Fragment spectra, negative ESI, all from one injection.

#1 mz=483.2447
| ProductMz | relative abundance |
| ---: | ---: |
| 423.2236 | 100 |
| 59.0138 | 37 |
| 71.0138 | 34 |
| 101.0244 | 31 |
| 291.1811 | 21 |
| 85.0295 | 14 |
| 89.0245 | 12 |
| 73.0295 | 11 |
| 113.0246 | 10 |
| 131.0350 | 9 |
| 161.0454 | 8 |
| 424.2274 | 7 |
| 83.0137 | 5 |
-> The ion is C21H39O12-. Estimated probability 0.99. Energy setting: 27.5.
Peak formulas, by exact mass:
  423.2236: C19H35O10-
  161.0454: C6H9O5-
  131.0350: C5H7O4-
  113.0246: C5H5O3-
  101.0244: C4H5O3-
  89.0245: C3H5O3-
  85.0295: C4H5O2-
  83.0137: C4H3O2-
  73.0295: C3H5O2-
  71.0138: C3H3O2-
  59.0138: C2H3O2-

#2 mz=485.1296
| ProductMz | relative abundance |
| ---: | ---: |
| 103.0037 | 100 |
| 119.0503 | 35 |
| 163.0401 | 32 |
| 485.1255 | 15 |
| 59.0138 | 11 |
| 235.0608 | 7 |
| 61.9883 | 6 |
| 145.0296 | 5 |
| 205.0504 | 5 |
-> C21H25O13-; most likely C21H26O13 as [M-H]-. No structure assigned. Estimated probability 0.94. Energy setting: 27.5.
Peak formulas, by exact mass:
  205.0504: C11H9O4-
  163.0401: C9H7O3-
  145.0296: C9H5O2-
  119.0503: C8H7O-
  103.0037: C3H3O4-
  59.0138: C2H3O2-

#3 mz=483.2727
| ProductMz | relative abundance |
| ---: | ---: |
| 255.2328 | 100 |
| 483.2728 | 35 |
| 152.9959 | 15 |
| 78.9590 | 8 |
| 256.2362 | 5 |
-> lysophosphatidylglycerol; LPG 16:0; C22H45O9P; [M-H]-. Energy setting: 27.5.
Peak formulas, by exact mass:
  483.2728: precursor
  152.9959: C3H6O5P-
  78.9590: O3P-

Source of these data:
Species named by the depositors: Sedum alfredii
Instrument: Q Exactive
Study: Reference metabolome of Sedum alfredii, several tissues, redundant spectra removed
